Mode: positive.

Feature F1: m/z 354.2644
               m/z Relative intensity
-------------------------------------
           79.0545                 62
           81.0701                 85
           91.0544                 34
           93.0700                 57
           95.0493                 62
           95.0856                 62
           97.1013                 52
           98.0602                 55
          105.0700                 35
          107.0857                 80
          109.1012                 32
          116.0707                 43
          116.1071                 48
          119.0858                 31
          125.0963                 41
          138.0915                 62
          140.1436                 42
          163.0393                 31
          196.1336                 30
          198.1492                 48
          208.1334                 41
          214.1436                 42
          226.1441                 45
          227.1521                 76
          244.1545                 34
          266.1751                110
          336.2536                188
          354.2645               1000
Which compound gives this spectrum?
Ion formula C20H36NO4+; adduct and structure open. Observed at 8.9 min.
Peak assignments: 354.2645 C20H36NO4+ precursor; 336.2536 C20H34NO3+ (H2O lost); 266.1751 C15H24NO3+ (C5H12O lost); 244.1545 C12H22NO4+ (C8H14 lost); 226.1441 C12H20NO3+ (C8H16O lost); 214.1436 C11H20NO3+ (C9H16O lost); 208.1334 C12H18NO2+ (C8H18O2 lost); 198.1492 C11H20NO2+ (C9H16O2 lost); 196.1336 C11H18NO2+ (C9H18O2 lost); 163.0393 C9H7O3+ (C11H29NO lost); 140.1436 C9H18N+; 138.0915 C8H12NO+; 125.0963 C8H13O+; 119.0858 C9H11+; 116.1071 C6H14NO+; 116.0707 C5H10NO2+; 109.1012 C8H13+; 107.0857 C8H11+; 105.0700 C8H9+; 98.0602 C5H8NO+; 97.1013 C7H13+; 95.0856 C7H11+; 95.0493 C6H7O+; 93.0700 C7H9+; 91.0544 C7H7+; 81.0701 C6H9+; 79.0545 C6H7+

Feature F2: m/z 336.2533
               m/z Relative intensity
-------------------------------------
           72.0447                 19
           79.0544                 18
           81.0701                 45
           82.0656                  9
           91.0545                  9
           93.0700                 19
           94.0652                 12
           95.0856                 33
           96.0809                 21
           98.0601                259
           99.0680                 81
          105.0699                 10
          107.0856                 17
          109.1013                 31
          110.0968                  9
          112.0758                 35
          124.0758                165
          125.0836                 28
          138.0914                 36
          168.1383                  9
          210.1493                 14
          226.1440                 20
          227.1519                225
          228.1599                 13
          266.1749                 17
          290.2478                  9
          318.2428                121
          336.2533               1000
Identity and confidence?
Ion formula C20H34NO3+; adduct and structure open. Observed at 8.9 min.
Peak assignments: 336.2533 C20H34NO3+ precursor; 318.2428 C20H32NO2+ (H2O lost); 266.1749 C15H24NO3+ (C5H10 lost); 228.1599 C12H22NO3+ (C8H12 lost); 226.1440 C12H20NO3+ (C8H14 lost); 210.1493 C12H20NO2+ (C8H14O lost); 138.0914 C8H12NO+ (C12H22O2 lost); 124.0758 C7H10NO+; 112.0758 C6H10NO+; 109.1013 C8H13+; 107.0856 C8H11+; 98.0601 C5H8NO+; 96.0809 C6H10N+; 95.0856 C7H11+; 94.0652 C6H8N+; 93.0700 C7H9+; 81.0701 C6H9+; 79.0544 C6H7+; 72.0447 C3H6NO+

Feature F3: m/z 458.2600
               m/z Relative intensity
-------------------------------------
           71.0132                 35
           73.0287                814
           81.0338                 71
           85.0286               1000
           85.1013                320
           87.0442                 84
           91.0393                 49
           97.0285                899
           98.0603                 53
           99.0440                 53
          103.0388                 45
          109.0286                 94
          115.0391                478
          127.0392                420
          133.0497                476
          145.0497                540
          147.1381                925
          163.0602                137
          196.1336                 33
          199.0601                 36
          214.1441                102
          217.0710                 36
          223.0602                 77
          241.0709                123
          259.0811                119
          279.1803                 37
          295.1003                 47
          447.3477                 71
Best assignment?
Ion C19H40NO11+, likely [M+NH4]+ of C19H36O11; structure open. Observed at 8.9 min.
Peak assignments: 241.0709 C11H13O6+; 223.0602 C11H11O5+; 214.1441 C11H20NO3+; 163.0602 C6H11O5+; 147.1381 C8H19O2+; 145.0497 C6H9O4+; 133.0497 C5H9O4+; 127.0392 C6H7O3+; 115.0391 C5H7O3+; 109.0286 C6H5O2+; 103.0388 C4H7O3+; 99.0440 C5H7O2+; 97.0285 C5H5O2+; 91.0393 C3H7O3+; 87.0442 C4H7O2+; 85.1013 C6H13+; 85.0286 C4H5O2+; 81.0338 C5H5O+; 73.0287 C3H5O2+
Possible structures for C19H36O11 [M+NH4]+ (probability): CCCCCCOCCOC1OC(COC2OCC(O)C(O)C2O)C(O)C(O)C1O (in silico) 0.10; not listed 0.90

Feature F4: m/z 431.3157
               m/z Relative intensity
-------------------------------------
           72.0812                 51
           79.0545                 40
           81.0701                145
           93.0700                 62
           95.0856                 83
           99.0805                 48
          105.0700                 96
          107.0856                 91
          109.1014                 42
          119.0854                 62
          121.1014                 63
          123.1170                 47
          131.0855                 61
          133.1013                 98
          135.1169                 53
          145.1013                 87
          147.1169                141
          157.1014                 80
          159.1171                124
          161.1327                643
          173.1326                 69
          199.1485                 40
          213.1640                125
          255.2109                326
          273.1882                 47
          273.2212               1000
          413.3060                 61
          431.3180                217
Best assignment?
Ion formula C27H43O4+; adduct and structure open. Likely class: Steroids and steroid derivatives. Observed at 8.9 min.
Peak assignments: 431.3180 C27H43O4+ precursor; 413.3060 C27H41O3+ (H2O lost); 273.2212 C19H29O+ (C8H14O3 lost); 255.2109 C19H27+ (C8H16O4 lost); 213.1640 C16H21+; 173.1326 C13H17+; 161.1327 C12H17+; 159.1171 C12H15+; 157.1014 C12H13+; 147.1169 C11H15+; 145.1013 C11H13+; 135.1169 C10H15+; 133.1013 C10H13+; 131.0855 C10H11+; 123.1170 C9H15+; 121.1014 C9H13+; 119.0854 C9H11+; 109.1014 C8H13+; 107.0856 C8H11+; 105.0700 C8H9+; 99.0805 C6H11O+; 95.0856 C7H11+; 93.0700 C7H9+; 81.0701 C6H9+

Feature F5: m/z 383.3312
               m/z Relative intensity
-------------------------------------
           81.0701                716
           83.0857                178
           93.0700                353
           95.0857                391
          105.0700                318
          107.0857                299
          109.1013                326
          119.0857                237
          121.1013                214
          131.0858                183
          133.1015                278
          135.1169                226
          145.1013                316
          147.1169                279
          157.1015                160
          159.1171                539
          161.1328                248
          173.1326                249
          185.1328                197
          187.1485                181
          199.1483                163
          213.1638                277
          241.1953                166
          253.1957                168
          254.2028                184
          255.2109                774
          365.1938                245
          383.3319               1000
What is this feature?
Precursor ion composition C27H43O+; no structure assigned. Observed at 8.9 min.
Peak assignments: 383.3319 C27H43O+ precursor; 255.2109 C19H27+ (C8H16O lost); 254.2028 C19H26+•; 253.1957 C19H25+ (C8H18O lost); 241.1953 C18H25+ (C9H18O lost); 213.1638 C16H21+ (C11H22O lost); 199.1483 C15H19+ (C12H24O lost); 187.1485 C14H19+ (C13H24O lost); 185.1328 C14H17+ (C13H26O lost); 173.1326 C13H17+; 161.1328 C12H17+; 159.1171 C12H15+; 157.1015 C12H13+; 147.1169 C11H15+; 145.1013 C11H13+; 135.1169 C10H15+; 133.1015 C10H13+; 131.0858 C10H11+; 121.1013 C9H13+; 119.0857 C9H11+; 109.1013 C8H13+; 107.0857 C8H11+; 105.0700 C8H9+; 95.0857 C7H11+; 93.0700 C7H9+; 83.0857 C6H11+; 81.0701 C6H9+

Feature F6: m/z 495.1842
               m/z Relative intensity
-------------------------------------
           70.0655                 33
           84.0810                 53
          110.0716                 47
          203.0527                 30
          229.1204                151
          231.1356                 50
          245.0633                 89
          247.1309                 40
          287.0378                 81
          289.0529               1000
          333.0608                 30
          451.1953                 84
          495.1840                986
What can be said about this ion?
Ion C22H32NaO11+, likely [M+Na]+ of C22H32O11; structure open. Observed at 8.9 min.
Peak assignments: 495.1840 C22H32NaO11+ precursor; 451.1953 C21H32NaO9+ (CO2 lost); 289.0529 C9H14NaO9+; 287.0378 C9H12NaO9+; 245.0633 C8H14NaO7+; 231.1356 C13H20NaO2+; 229.1204 C13H18NaO2+

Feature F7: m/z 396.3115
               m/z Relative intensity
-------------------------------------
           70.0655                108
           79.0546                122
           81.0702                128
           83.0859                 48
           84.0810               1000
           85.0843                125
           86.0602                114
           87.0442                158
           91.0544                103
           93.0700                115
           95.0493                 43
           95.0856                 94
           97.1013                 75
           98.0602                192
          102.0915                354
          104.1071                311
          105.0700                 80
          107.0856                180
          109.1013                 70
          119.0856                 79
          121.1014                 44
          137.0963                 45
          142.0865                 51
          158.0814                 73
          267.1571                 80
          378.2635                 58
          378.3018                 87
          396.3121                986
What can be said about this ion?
Ion formula probably C23H42NO4+. Another ion of the same compound would help confirm this. Observed at 8.9 min.
Peak assignments: 396.3121 C23H42NO4+ precursor; 378.3018 C23H40NO3+ (H2O lost); 158.0814 C7H12NO3+; 142.0865 C7H12NO2+; 137.0963 C9H13O+; 121.1014 C9H13+; 119.0856 C9H11+; 109.1013 C8H13+; 107.0856 C8H11+; 105.0700 C8H9+; 104.1071 C5H14NO+; 102.0915 C5H12NO+; 98.0602 C5H8NO+; 97.1013 C7H13+; 95.0856 C7H11+; 95.0493 C6H7O+; 93.0700 C7H9+; 91.0544 C7H7+; 87.0442 C4H7O2+; 86.0602 C4H8NO+; 84.0810 C5H10N+; 83.0859 C6H11+; 81.0702 C6H9+; 79.0546 C6H7+; 70.0655 C4H8N+

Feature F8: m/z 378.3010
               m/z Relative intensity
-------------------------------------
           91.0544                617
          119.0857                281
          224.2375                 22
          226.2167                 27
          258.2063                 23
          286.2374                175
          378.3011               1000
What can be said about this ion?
Ion formula C23H40NO3+; adduct and structure open. Observed at 8.9 min.
Peak assignments: 378.3011 C23H40NO3+ precursor; 286.2374 C16H32NO3+ (C7H8 lost); 226.2167 C14H28NO+ (C9H12O2 lost); 119.0857 C9H11+; 91.0544 C7H7+

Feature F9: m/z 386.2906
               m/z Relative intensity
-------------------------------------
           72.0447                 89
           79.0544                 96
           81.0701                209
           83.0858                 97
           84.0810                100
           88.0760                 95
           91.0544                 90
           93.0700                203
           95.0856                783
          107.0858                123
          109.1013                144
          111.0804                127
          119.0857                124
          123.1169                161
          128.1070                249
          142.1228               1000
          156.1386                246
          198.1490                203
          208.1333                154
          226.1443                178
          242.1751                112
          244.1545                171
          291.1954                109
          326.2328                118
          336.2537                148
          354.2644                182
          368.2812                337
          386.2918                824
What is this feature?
Ion formula probably C21H40NO5+. Observed at 9.0 min.
Peak assignments: 386.2918 C21H40NO5+ precursor; 368.2812 C21H38NO4+ (H2O lost); 354.2644 C20H36NO4+ (CH4O lost); 336.2537 C20H34NO3+ (CH6O2 lost); 326.2328 C18H32NO4+ (C3H8O lost); 291.1954 C18H27O3+ (C3H13NO2 lost); 244.1545 C12H22NO4+ (C9H18O lost); 242.1751 C13H24NO3+ (C8H16O2 lost); 226.1443 C12H20NO3+ (C9H20O2 lost); 208.1333 C12H18NO2+ (C9H22O3 lost); 198.1490 C11H20NO2+ (C10H20O3 lost); 156.1386 C9H18NO+; 142.1228 C8H16NO+; 128.1070 C7H14NO+; 123.1169 C9H15+; 119.0857 C9H11+; 111.0804 C7H11O+; 109.1013 C8H13+; 107.0858 C8H11+; 95.0856 C7H11+; 93.0700 C7H9+; 91.0544 C7H7+; 88.0760 C4H10NO+; 84.0810 C5H10N+; 83.0858 C6H11+; 81.0701 C6H9+; 79.0544 C6H7+; 72.0447 C3H6NO+

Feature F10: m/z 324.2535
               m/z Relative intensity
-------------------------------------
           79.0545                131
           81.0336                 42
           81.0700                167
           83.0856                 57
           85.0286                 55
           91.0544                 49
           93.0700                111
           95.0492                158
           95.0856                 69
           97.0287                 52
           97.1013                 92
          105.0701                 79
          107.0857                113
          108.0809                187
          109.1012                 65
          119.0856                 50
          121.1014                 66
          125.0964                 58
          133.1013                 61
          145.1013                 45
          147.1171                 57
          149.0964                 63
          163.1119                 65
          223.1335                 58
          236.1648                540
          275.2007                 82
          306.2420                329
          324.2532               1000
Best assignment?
Ion formula C19H34NO3+; adduct and structure open. Observed at 9.0 min.
Peak assignments: 324.2532 C19H34NO3+ precursor; 306.2420 C19H32NO2+ (H2O lost); 275.2007 C18H27O2+ (CH7NO lost); 236.1648 C14H22NO2+ (C5H12O lost); 223.1335 C13H19O3+ (C6H15N lost); 163.1119 C11H15O+ (C8H19NO2 lost); 149.0964 C10H13O+ (C9H21NO2 lost); 147.1171 C11H15+ (C8H19NO3 lost); 145.1013 C11H13+ (C8H21NO3 lost); 133.1013 C10H13+ (C9H21NO3 lost); 125.0964 C8H13O+ (C11H21NO2 lost); 121.1014 C9H13+; 119.0856 C9H11+; 109.1012 C8H13+; 108.0809 C7H10N+; 107.0857 C8H11+; 105.0701 C8H9+; 97.1013 C7H13+; 97.0287 C5H5O2+; 95.0856 C7H11+; 95.0492 C6H7O+; 93.0700 C7H9+; 91.0544 C7H7+; 85.0286 C4H5O2+; 83.0856 C6H11+; 81.0700 C6H9+; 81.0336 C5H5O+; 79.0545 C6H7+

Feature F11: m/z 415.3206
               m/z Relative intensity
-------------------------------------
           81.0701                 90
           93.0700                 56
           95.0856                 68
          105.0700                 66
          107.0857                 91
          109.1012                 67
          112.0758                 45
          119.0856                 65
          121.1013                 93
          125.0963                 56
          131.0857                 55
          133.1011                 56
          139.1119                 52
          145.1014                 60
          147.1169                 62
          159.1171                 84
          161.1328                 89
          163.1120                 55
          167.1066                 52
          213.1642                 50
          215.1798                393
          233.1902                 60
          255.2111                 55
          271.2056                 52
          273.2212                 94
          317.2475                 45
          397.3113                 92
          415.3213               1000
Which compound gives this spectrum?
Ion formula C27H43O3+; adduct and structure open. Observed at 9.0 min.
Peak assignments: 415.3213 C27H43O3+ precursor; 397.3113 C27H41O2+ (H2O lost); 317.2475 C21H33O2+ (C6H10O lost); 273.2212 C19H29O+ (C8H14O2 lost); 271.2056 C19H27O+ (C8H16O2 lost); 255.2111 C19H27+ (C8H16O3 lost); 233.1902 C16H25O+ (C11H18O2 lost); 215.1798 C16H23+; 213.1642 C16H21+; 167.1066 C10H15O2+; 163.1120 C11H15O+; 161.1328 C12H17+; 159.1171 C12H15+; 147.1169 C11H15+; 145.1014 C11H13+; 139.1119 C9H15O+; 133.1011 C10H13+; 131.0857 C10H11+; 125.0963 C8H13O+; 121.1013 C9H13+; 119.0856 C9H11+; 109.1012 C8H13+; 107.0857 C8H11+; 105.0700 C8H9+; 95.0856 C7H11+; 93.0700 C7H9+; 81.0701 C6H9+

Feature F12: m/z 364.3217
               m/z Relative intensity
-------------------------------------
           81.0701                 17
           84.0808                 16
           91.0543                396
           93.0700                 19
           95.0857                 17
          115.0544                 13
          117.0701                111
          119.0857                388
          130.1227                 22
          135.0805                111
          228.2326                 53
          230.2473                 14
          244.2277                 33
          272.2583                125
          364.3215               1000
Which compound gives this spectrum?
Ion formula C23H42NO2+; adduct and structure open. Likely class: Benzene and substituted derivatives. Observed at 9.0 min.
Peak assignments: 364.3215 C23H42NO2+ precursor; 272.2583 C16H34NO2+ (C7H8 lost); 244.2277 C14H30NO2+ (C9H12 lost); 228.2326 C14H30NO+ (C9H12O lost); 135.0805 C9H11O+; 130.1227 C7H16NO+; 119.0857 C9H11+; 117.0701 C9H9+; 95.0857 C7H11+; 93.0700 C7H9+; 91.0543 C7H7+; 84.0808 C5H10N+; 81.0701 C6H9+

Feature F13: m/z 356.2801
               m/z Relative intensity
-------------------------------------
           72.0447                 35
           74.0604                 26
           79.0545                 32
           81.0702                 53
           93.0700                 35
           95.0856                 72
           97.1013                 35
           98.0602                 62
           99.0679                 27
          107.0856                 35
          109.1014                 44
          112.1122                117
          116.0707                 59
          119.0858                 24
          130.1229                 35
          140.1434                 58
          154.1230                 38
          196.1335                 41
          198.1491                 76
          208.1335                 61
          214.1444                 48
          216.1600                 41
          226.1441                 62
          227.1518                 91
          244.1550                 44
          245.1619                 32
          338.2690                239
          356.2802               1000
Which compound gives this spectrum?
Ion formula probably C20H38NO4+. Observed at 9.0 min.
Peak assignments: 356.2802 C20H38NO4+ precursor; 338.2690 C20H36NO3+ (H2O lost); 244.1550 C12H22NO4+ (C8H16 lost); 226.1441 C12H20NO3+ (C8H18O lost); 216.1600 C11H22NO3+ (C9H16O lost); 214.1444 C11H20NO3+ (C9H18O lost); 198.1491 C11H20NO2+ (C9H18O2 lost); 196.1335 C11H18NO2+ (C9H20O2 lost); 154.1230 C9H16NO+; 140.1434 C9H18N+; 130.1229 C7H16NO+; 119.0858 C9H11+; 116.0707 C5H10NO2+; 112.1122 C7H14N+; 109.1014 C8H13+; 107.0856 C8H11+; 98.0602 C5H8NO+; 97.1013 C7H13+; 95.0856 C7H11+; 93.0700 C7H9+; 81.0702 C6H9+; 79.0545 C6H7+; 74.0604 C3H8NO+; 72.0447 C3H6NO+

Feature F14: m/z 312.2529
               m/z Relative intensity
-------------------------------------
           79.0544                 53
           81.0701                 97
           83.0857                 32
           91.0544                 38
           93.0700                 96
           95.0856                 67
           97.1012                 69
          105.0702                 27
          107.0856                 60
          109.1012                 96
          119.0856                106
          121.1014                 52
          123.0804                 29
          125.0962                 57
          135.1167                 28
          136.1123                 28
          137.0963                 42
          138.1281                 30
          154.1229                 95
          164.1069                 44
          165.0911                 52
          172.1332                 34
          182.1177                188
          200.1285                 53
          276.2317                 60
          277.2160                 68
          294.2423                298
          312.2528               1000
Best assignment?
Ion formula C18H34NO3+; adduct and structure open. Observed at 9.0 min.
Peak assignments: 312.2528 C18H34NO3+ precursor; 294.2423 C18H32NO2+ (H2O lost); 277.2160 C18H29O2+ (H2O + NH3 lost); 276.2317 C18H30NO+ (2 H2O lost); 200.1285 C10H18NO3+ (C8H16 lost); 182.1177 C10H16NO2+ (C8H18O lost); 172.1332 C9H18NO2+ (C9H16O lost); 165.0911 C10H13O2+ (C8H21NO lost); 164.1069 C10H14NO+ (C8H20O2 lost); 154.1229 C9H16NO+ (C9H18O2 lost); 138.1281 C9H16N+ (C9H18O3 lost); 137.0963 C9H13O+ (C9H21NO2 lost); 136.1123 C9H14N+ (C9H20O3 lost); 135.1167 C10H15+ (C8H19NO3 lost); 125.0962 C8H13O+ (C10H21NO2 lost); 123.0804 C8H11O+ (C10H23NO2 lost); 121.1014 C9H13+ (C9H21NO3 lost); 119.0856 C9H11+ (C9H23NO3 lost); 109.1012 C8H13+; 107.0856 C8H11+; 105.0702 C8H9+; 97.1012 C7H13+; 95.0856 C7H11+; 93.0700 C7H9+; 91.0544 C7H7+; 83.0857 C6H11+; 81.0701 C6H9+; 79.0544 C6H7+

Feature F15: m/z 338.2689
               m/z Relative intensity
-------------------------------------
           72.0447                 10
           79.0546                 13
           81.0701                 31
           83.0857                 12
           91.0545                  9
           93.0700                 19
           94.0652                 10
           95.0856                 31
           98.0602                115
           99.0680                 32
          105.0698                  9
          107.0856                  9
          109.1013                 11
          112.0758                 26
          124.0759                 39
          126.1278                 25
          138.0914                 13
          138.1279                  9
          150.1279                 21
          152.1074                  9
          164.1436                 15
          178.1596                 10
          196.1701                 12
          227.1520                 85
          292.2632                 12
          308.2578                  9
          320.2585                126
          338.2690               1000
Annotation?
Ion formula C20H36NO3+; adduct and structure open. Observed at 9.0 min.
Peak assignments: 338.2690 C20H36NO3+ precursor; 320.2585 C20H34NO2+ (H2O lost); 308.2578 C19H34NO2+ (CH2O lost); 292.2632 C19H34NO+ (CH2O2 lost); 196.1701 C12H22NO+ (C8H14O2 lost); 178.1596 C12H20N+ (C8H16O3 lost); 164.1436 C11H18N+ (C9H18O3 lost); 152.1074 C9H14NO+ (C11H22O2 lost); 150.1279 C10H16N+ (C10H20O3 lost); 138.1279 C9H16N+; 138.0914 C8H12NO+; 126.1278 C8H16N+; 124.0759 C7H10NO+; 112.0758 C6H10NO+; 109.1013 C8H13+; 107.0856 C8H11+; 105.0698 C8H9+; 98.0602 C5H8NO+; 95.0856 C7H11+; 94.0652 C6H8N+; 93.0700 C7H9+; 91.0545 C7H7+; 83.0857 C6H11+; 81.0701 C6H9+; 79.0546 C6H7+; 72.0447 C3H6NO+

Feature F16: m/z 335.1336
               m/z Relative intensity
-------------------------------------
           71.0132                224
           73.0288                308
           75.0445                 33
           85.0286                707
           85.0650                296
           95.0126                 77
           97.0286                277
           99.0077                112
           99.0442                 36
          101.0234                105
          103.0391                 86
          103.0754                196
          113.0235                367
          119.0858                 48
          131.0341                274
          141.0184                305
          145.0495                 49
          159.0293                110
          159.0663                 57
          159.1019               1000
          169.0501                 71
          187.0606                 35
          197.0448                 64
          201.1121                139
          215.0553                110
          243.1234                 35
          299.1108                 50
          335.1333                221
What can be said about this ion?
Ion formula C14H23O9+; adduct and structure open. Observed at 9.0 min.
Peak assignments: 335.1333 C14H23O9+ precursor; 215.0553 C9H11O6+ (C5H12O3 lost); 201.1121 C10H17O4+ (C4H6O5 lost); 169.0501 C8H9O4+ (C6H14O5 lost); 159.1019 C8H15O3+ (C6H8O6 lost); 159.0663 C7H11O4+ (C7H12O5 lost); 159.0293 C6H7O5+ (C8H16O4 lost); 145.0495 C6H9O4+ (C8H14O5 lost); 141.0184 C6H5O4+ (C8H18O5 lost); 131.0341 C5H7O4+; 119.0858 C9H11+; 113.0235 C5H5O3+; 103.0754 C5H11O2+; 103.0391 C4H7O3+; 101.0234 C4H5O3+; 99.0077 C4H3O3+; 97.0286 C5H5O2+; 95.0126 C5H3O2+; 85.0650 C5H9O+; 85.0286 C4H5O2+; 73.0288 C3H5O2+; 71.0132 C3H3O2+

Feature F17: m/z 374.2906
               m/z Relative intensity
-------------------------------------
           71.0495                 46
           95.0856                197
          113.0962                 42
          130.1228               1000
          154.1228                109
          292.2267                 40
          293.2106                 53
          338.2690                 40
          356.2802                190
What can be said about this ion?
Ion C20H40NO5+, likely [M+H]+ of C20H39NO5; structure open. Observed at 9.0 min.
Peak assignments: 356.2802 C20H38NO4+ (H2O lost); 293.2106 C18H29O3+ (C2H11NO2 lost); 154.1228 C9H16NO+; 130.1228 C7H16NO+; 113.0962 C7H13O+; 95.0856 C7H11+; 71.0495 C4H7O+

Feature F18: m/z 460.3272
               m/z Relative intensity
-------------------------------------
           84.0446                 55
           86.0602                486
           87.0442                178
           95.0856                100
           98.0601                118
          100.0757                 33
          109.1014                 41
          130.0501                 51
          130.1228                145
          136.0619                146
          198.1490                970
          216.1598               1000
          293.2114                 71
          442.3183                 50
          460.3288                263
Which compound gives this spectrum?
Ion formula probably C24H46NO7+. Observed at 9.0 min.
Peak assignments: 460.3288 C24H46NO7+ precursor; 442.3183 C24H44NO6+ (H2O lost); 216.1598 C11H22NO3+; 198.1490 C11H20NO2+; 130.1228 C7H16NO+; 130.0501 C5H8NO3+; 109.1014 C8H13+; 98.0601 C5H8NO+; 95.0856 C7H11+; 87.0442 C4H7O2+; 86.0602 C4H8NO+; 84.0446 C4H6NO+

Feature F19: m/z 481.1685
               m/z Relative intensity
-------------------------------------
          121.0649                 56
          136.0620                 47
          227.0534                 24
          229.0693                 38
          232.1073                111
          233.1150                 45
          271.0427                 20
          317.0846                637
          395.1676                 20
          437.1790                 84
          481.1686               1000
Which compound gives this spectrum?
Ion C21H30NaO11+, likely [M+Na]+ of C21H30O11; structure open. Observed at 9.0 min.
Peak assignments: 481.1686 C21H30NaO11+ precursor; 437.1790 C20H30NaO9+ (CO2 lost); 317.0846 C11H18NaO9+ (C10H12O2 lost); 233.1150 C12H18NaO3+; 232.1073 C12H17NaO3+•; 229.0693 C8H14NaO6+; 121.0649 C8H9O+

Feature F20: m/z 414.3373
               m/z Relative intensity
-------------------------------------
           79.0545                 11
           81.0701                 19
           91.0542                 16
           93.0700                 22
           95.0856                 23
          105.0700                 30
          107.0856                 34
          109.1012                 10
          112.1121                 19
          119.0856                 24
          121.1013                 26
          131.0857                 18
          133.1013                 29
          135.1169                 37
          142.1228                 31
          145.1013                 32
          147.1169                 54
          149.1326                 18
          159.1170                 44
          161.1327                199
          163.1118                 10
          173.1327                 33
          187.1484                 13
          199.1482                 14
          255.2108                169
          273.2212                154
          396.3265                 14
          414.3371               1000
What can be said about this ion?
Ion formula C27H44NO2+; adduct and structure open. Observed at 9.1 min.
Peak assignments: 414.3371 C27H44NO2+ precursor; 396.3265 C27H42NO+ (H2O lost); 273.2212 C19H29O+ (C8H15NO lost); 255.2108 C19H27+ (C8H17NO2 lost); 199.1482 C15H19+; 187.1484 C14H19+; 173.1327 C13H17+; 163.1118 C11H15O+; 161.1327 C12H17+; 159.1170 C12H15+; 149.1326 C11H17+; 147.1169 C11H15+; 145.1013 C11H13+; 142.1228 C8H16NO+; 135.1169 C10H15+; 133.1013 C10H13+; 131.0857 C10H11+; 121.1013 C9H13+; 119.0856 C9H11+; 112.1121 C7H14N+; 109.1012 C8H13+; 107.0856 C8H11+; 105.0700 C8H9+; 95.0856 C7H11+; 93.0700 C7H9+; 91.0542 C7H7+; 81.0701 C6H9+; 79.0545 C6H7+

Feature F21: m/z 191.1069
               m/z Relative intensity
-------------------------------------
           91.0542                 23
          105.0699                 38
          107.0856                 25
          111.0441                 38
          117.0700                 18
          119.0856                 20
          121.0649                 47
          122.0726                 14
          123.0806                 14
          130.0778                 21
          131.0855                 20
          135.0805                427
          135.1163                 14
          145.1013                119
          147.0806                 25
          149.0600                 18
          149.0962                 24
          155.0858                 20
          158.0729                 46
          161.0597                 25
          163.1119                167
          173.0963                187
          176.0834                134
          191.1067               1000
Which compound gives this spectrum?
Ion C12H15O2+, likely [M+H]+ of C12H14O2; structure open. Observed at 9.1 min.
Peak assignments: 191.1067 C12H15O2+ precursor; 176.0834 C11H12O2+•; 173.0963 C12H13O+ (H2O lost); 163.1119 C11H15O+ (CO lost); 161.0597 C10H9O2+ (C2H6 lost); 158.0729 C11H10O+•; 155.0858 C12H11+ (2 H2O lost); 149.0962 C10H13O+ (C2H2O lost); 149.0600 C9H9O2+ (C3H6 lost); 147.0806 C10H11O+ (C2H4O lost); 145.1013 C11H13+ (CH2O2 lost); 135.0805 C9H11O+ (C3H4O lost); 131.0855 C10H11+ (C2H4O2 lost); 121.0649 C8H9O+ (C4H6O lost); 119.0856 C9H11+ (C3H4O2 lost); 117.0700 C9H9+ (C3H6O2 lost); 111.0441 C6H7O2+ (C6H8 lost); 107.0856 C8H11+ (C4H4O2 lost); 105.0699 C8H9+ (C4H6O2 lost); 91.0542 C7H7+ (C5H8O2 lost)

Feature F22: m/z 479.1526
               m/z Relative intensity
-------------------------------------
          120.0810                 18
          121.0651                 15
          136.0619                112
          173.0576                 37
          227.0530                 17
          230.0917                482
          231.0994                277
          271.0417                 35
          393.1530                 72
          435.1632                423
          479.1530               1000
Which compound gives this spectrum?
Ion C21H28NaO11+, likely [M+Na]+ of C21H28O11; structure open. Observed at 9.1 min.
Peak assignments: 479.1530 C21H28NaO11+ precursor; 435.1632 C20H28NaO9+ (CO2 lost); 393.1530 C18H26NaO8+ (C3H2O3 lost); 271.0417 C9H12NaO8+; 231.0994 C12H16NaO3+; 230.0917 C12H15NaO3+•; 173.0576 C9H10NaO2+

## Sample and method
Species: Solanum lycopersicum
MS platform: Q Exactive
Preparation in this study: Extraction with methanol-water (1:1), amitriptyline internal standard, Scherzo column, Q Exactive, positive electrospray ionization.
Time: 24h
Method: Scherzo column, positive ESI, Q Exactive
Extract: methanol-water (1:1)
Material: Seedling
Title: Tomato Endophyte Positive Mode
Keywords: Tomato, Endophyte
